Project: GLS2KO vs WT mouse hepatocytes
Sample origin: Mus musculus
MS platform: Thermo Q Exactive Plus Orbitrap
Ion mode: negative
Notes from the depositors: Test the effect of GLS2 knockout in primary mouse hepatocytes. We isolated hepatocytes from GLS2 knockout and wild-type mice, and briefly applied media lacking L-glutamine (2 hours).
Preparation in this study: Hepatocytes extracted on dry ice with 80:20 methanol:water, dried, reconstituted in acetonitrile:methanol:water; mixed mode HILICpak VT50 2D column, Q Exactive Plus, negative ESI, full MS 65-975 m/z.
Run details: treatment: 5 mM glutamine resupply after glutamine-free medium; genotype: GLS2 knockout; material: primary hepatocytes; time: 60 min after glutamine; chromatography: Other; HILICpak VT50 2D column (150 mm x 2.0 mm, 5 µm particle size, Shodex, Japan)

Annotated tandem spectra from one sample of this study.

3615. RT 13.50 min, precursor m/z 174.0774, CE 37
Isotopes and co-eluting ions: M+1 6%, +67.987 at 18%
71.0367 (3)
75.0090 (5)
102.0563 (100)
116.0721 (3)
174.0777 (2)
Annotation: Peaks explained: 102.0563 C4H8NO2-, 75.0090 C2H3O3-. Ion C7H12NO4-, likely [M-H]- of C7H13NO4; structure open. (p = 0.98)

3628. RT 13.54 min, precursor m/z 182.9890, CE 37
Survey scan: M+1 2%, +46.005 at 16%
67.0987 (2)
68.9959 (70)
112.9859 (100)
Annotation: The ion is C3HF6O2-. (p = 0.99)

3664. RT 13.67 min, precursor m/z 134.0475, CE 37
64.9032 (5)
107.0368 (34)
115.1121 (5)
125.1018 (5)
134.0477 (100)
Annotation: Ion C5H4N5-, likely [M-H]- of C5H5N5; structure open. (p = 0.98).
Ranked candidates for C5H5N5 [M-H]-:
  49% Adenine, Nc1nc[nH]c2ncnc1-2
  4% 1H-Pyrazolo[3,4-d]pyrimidin-4-amine, Nc1ncnc2[nH]ncc12
  47% other

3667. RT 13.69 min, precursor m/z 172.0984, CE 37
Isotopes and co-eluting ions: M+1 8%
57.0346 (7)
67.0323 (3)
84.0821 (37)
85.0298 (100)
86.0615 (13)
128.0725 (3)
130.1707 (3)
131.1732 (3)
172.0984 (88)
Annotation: Ion C8H14NO3-, likely [M-H]- of C8H15NO3; structure open. (p = 0.99).
Ranked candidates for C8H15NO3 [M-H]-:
  33% CC(C)(C(=O)O)N1CCOCC1
  67% other

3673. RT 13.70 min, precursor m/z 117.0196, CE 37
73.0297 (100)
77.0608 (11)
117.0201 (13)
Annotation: Ion C4H5O4-, likely [M-H]- of C4H6O4; structure open. (p = 0.93).
Ranked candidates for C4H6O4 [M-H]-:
  8% Succinic acid, O=C(O)CCC(=O)O
  7% CC(O)C(=O)C(=O)O
  3% Methylmalonic acid, CC(C(=O)O)C(=O)O
  82% other

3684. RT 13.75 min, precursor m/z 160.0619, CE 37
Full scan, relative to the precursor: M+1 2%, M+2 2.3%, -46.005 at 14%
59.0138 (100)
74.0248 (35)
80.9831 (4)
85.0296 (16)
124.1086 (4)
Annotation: The ion is C6H10NO4-. (p = 1.00)

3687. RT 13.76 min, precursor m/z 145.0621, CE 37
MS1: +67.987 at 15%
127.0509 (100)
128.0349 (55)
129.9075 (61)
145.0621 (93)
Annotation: The ion is C5H9N2O3-. (p = 1.00)

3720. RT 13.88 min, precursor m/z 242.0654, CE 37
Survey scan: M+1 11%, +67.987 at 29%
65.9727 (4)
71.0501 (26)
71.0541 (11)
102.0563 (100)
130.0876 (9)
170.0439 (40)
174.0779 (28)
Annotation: Ion C8H13NNaO6-, likely [M-H+HCOONa]- of C7H13NO4; structure open. This ion alone may not settle the call. (p = 0.92)

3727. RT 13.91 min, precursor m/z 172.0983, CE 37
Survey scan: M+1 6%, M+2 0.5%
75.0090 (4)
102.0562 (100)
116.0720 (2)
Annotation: Ion C8H14NO3-, likely [M-H]- of C8H15NO3; structure open. (p = 0.98)

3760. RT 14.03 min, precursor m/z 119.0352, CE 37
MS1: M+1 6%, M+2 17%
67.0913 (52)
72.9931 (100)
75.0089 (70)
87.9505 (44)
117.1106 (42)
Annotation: Peaks explained: 75.0089 C2H3O3-, 72.9931 C2HO3-. The ion is C4H7O4-. (p = 1.00)

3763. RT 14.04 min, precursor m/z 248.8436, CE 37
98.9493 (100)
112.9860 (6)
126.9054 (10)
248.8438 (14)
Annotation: No confident match or formula.

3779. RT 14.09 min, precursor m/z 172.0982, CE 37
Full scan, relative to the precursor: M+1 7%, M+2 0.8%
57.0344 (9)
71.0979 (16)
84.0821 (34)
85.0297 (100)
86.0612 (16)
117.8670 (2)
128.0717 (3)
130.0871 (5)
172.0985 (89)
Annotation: Assigned ions: 130.0871 C6H12NO2-, 86.0612 C4H8NO-, 85.0297 C4H5O2-, 84.0821 C5H10N-, 57.0344 C3H5O-. Ion C8H14NO3-, likely [M-H]- of C8H15NO3; structure open. (p = 0.99).
Ranked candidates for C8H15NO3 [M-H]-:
  33% CC(C)(C(=O)O)N1CCOCC1
  67% other
